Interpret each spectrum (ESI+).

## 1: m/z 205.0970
132.081(14) C9H10N+ (C2H3NO2 lost)
160.058(25)
170.061(16) C11H8NO+ (H2O + NH3 lost)
188.039(13)
188.070(100) C11H10NO2+ (NH3 lost)
188.111(6)
What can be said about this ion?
Ion C11H13N2O2+, likely [M+H]+ of C11H12N2O2; structure open. (p = 0.91). Observed at 1.6 min.
Candidates for C11H12N2O2 [M+H]+, with the chance of each: 2-(1H-indol-3-ylmethylamino)acetic acid, O=C(O)CNCc1c[nH]c2ccccc12 (0.11) | none of these (0.89)

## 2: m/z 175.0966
99.079(11) C6H11O+ (C2H4O3 lost)
111.078(11)
130.063(8)
157.086(43) C8H13O3+ (H2O lost)
158.086(18)
159.079(12)
162.016(17)
175.096(100) precursor
Annotation?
Ion C8H15O4+, likely [M+H]+ of C8H14O4; structure open. (p = 0.92). Observed at 2.6 min.

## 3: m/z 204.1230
132.099(6)
158.117(100) C8H16NO2+ (CH2O2 lost)
159.121(8)
186.111(21) C9H16NO3+ (H2O lost)
204.124(58) precursor
What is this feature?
The ion is C9H18NO4+. Class: Carboxylic acids and derivatives. (p = 0.92). Observed at 2.6 min.

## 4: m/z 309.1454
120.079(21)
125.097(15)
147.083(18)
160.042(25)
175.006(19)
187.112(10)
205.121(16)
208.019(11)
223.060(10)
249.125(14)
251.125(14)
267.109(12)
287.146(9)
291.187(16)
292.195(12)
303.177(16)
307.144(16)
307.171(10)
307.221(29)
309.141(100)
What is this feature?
Not annotated. Observed at 3.0 min.

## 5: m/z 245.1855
86.098(15) C5H12N+
119.046(3) C3H7N2O3+
132.104(7)
134.076(5)
147.075(4) C5H11N2O3+ (C7H14 lost)
186.981(4)
199.181(6) C11H23N2O+ (CH2O2 lost)
200.132(3)
209.147(4)
227.045(5)
227.176(5) C12H23N2O2+ (H2O lost)
242.183(3)
245.184(100) precursor
Identity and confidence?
Ion C12H25N2O3+, likely [M+H]+ of C12H24N2O3; structure open. (p = 0.96). Observed at 2.0 min.
Candidates for C12H24N2O3 [M+H]+, with the chance of each: H-Leu-Ile-OH, CCC(C)C(NC(=O)C(N)CC(C)C)C(=O)O (0.08) | Leucylleucine, CC(C)CC(N)C(=O)NC(CC(C)C)C(=O)O (0.08) | 3-methyl-2-(pentylcarbamoylamino)pentanoic acid, CCCCCNC(=O)NC(C(=O)O)C(C)CC (0.06) | none of these (0.78)

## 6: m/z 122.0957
105.069(100) C8H9+ (NH3 lost)
106.069(16)
122.096(61) precursor
What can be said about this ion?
The ion is C8H12N+. Class: Benzene and substituted derivatives. (p = 1.00). Observed at 0.9 min.

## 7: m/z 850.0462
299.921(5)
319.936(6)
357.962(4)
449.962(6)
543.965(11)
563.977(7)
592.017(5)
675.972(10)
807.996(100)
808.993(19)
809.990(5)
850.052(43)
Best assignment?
Unassigned. Observed at 0.9 min.

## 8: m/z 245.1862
85.026(2)
86.097(27) C5H12N+
87.098(2)
97.065(2) C6H9O+
110.110(3)
120.083(3)
132.103(8) C6H14NO2+
133.103(3)
187.103(3)
197.110(4)
198.126(3)
207.119(3)
211.137(4)
223.062(6)
228.162(2)
229.144(3)
245.184(100) precursor
What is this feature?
Ion C12H25N2O3+, likely [M+H]+ of C12H24N2O3; structure open. (p = 0.95). Observed at 2.1 min.
Candidates for C12H24N2O3 [M+H]+, with the chance of each: H-Leu-Ile-OH, CCC(C)C(NC(=O)C(N)CC(C)C)C(=O)O (0.05) | Leucylleucine, CC(C)CC(N)C(=O)NC(CC(C)C)C(=O)O (0.05) | 4-methyl-2-(pentylcarbamoylamino)pentanoic acid, CCCCCNC(=O)NC(CC(C)C)C(=O)O (0.04) | none of these (0.86)

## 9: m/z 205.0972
146.062(8)
188.072(100) C11H10NO2+ (NH3 lost)
189.076(13)
205.098(30) precursor
What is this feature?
The ion is C11H13N2O2+. Class: Indoles and derivatives. (p = 1.00). Observed at 1.3 min.

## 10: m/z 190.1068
118.087(5) C5H12NO2+ (C3H4O2 lost)
144.100(100) C7H14NO2+ (CH2O2 lost)
172.098(43) C8H14NO3+ (H2O lost)
190.108(78) precursor
What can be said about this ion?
The ion is C8H16NO4+. Class: Carboxylic acids and derivatives. (p = 1.00). Observed at 2.1 min.

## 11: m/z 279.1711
86.099(7)
93.072(4)
95.085(3) C7H11+
104.057(4)
111.120(4)
120.081(58) C8H10N+
121.081(3)
132.101(3) C6H14NO2+
133.051(3)
166.087(15)
174.141(3)
179.138(3) C7H19N2O3+
204.089(2)
224.083(3)
231.113(5) C13H15N2O2+ (C2H8O lost)
233.127(3) C13H17N2O2+ (C2H6O lost)
252.251(4)
263.126(3)
277.115(5)
279.170(100) precursor
What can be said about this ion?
Ion C15H23N2O3+, likely [M+H]+ of C15H22N2O3; structure open. (p = 0.94). Observed at 2.6 min.

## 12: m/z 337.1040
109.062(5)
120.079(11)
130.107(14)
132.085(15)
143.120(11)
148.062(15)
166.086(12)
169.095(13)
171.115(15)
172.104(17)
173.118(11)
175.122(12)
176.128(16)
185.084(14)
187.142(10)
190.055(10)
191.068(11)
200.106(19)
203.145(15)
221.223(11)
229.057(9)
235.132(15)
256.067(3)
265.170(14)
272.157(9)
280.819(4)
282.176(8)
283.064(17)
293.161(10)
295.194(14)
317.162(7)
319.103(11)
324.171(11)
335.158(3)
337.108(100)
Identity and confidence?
No confident match or formula. Observed at 2.5 min.

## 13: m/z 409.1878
136.074(7)
181.084(5)
183.093(12)
188.070(100) C11H10NO2+
189.073(27)
204.099(10) C7H14N3O4+
205.099(82)
206.091(12) C10H12N3O2+
248.042(5)
281.109(7)
303.087(7)
331.206(9)
Identity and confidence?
The ion is C22H25N4O4+. Class: Indoles and derivatives. (p = 0.99). Observed at 1.3 min.

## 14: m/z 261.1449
84.040(5)
86.095(5) C5H12N+
102.054(5) C4H8NO2+
126.095(8)
132.103(60) C6H14NO2+
149.103(4)
189.127(6)
197.128(18) C10H17N2O2+ (CH2O2 + H2O lost)
198.113(13) C10H16NO3+ (CH5NO2 lost)
216.111(5)
242.155(9)
243.133(100) C11H19N2O4+ (H2O lost)
244.140(10)
245.104(7)
261.145(88) precursor
Annotation?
Ion C11H21N2O5+, likely [M+H]+ of C11H20N2O5; structure open. (p = 0.95). Observed at 0.8 min.
Candidates for C11H20N2O5 [M+H]+, with the chance of each: Glu-Leu, CC(C)CC(NC(=O)C(N)CCC(=O)O)C(=O)O (0.17) | glutamylisoleucine, CCC(C)C(NC(=O)C(N)CCC(=O)O)C(=O)O (0.14) | gamma-Glutamylleucine, CC(C)CC(NC(=O)CCC(N)C(=O)O)C(=O)O (0.05) | none of these (0.64)

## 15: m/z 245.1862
81.072(2)
86.097(22) C5H12N+
87.102(3)
102.091(2) C5H12NO+
110.068(2)
130.066(1) C9H8N+
132.103(2) C6H14NO2+
134.109(2)
154.121(1)
167.067(1)
182.081(1)
197.116(2)
198.127(6)
199.182(2)
227.182(1)
243.142(3)
245.185(100) precursor
Which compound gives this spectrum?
Ion C12H25N2O3+, likely [M+H]+ of C12H24N2O3; structure open. Class: Carboxylic acids and derivatives. (p = 0.92). Observed at 2.2 min.
Candidates for C12H24N2O3 [M+H]+, with the chance of each: Leucylleucine, CC(C)CC(N)C(=O)NC(CC(C)C)C(=O)O (0.22) | H-Leu-Ile-OH, CCC(C)C(NC(=O)C(N)CC(C)C)C(=O)O (0.09) | 2-(2-aminohexanoylamino)-4-methylpentanoic acid, CCCCC(N)C(=O)NC(CC(C)C)C(=O)O (0.04) | H-Ile-Leu-OH, CCC(C)C(N)C(=O)NC(CC(C)C)C(=O)O (0.04) | Isoleucylisoleucine, CCC(C)C(N)C(=O)NC(C(=O)O)C(C)CC (0.03) | none of these (0.58)

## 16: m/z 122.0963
105.071(100) C8H9+ (NH3 lost)
106.078(12)
112.087(6)
122.096(85) precursor
Annotation?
The ion is C8H12N+. (p = 1.00). Observed at 0.9 min.

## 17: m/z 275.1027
156.079(5)
159.091(65) C10H11N2+
160.097(9)
184.075(39) C12H10NO+ (C2H5NO3 lost)
188.071(4) C11H10NO2+ (C3H5NO2 lost)
202.086(100) C12H12NO2+ (C2H3NO2 lost)
203.090(12)
212.071(10) C13H10NO2+ (CH5NO2 lost)
229.097(5) C13H13N2O2+ (CH2O2 lost)
231.117(14)
258.078(9)
275.102(85) precursor
Annotation?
Best formula C14H14N2O4 as [M+H]+; not identified further. Observed at 2.4 min.

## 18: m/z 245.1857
86.096(30) C5H12N+
88.040(2) C3H6NO2+
112.039(2) C5H6NO2+
120.091(2)
132.098(5)
139.045(2)
153.130(3)
185.121(1)
199.182(7) C11H23N2O+ (CH2O2 lost)
203.033(2)
208.099(2)
209.098(2)
209.146(4)
211.120(1)
211.135(2)
225.225(1)
226.113(3)
227.164(2)
229.140(2)
235.038(2)
243.243(3)
245.186(100) precursor
What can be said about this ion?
Ion C12H25N2O3+, likely [M+H]+ of C12H24N2O3; structure open. Class: Carboxylic acids and derivatives. (p = 0.92). Observed at 2.1 min.
Candidates for C12H24N2O3 [M+H]+, with the chance of each: Leucylleucine, CC(C)CC(N)C(=O)NC(CC(C)C)C(=O)O (0.30) | H-Leu-Ile-OH, CCC(C)C(NC(=O)C(N)CC(C)C)C(=O)O (0.12) | none of these (0.58)

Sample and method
Organism: Homo sapiens
Mass spectrometer: maXis
Preparation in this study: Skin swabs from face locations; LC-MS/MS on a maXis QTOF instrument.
Treatment: Colgate facial cleanser
Time: day 14, 0 hours after use
Material: facial skin swab
Study: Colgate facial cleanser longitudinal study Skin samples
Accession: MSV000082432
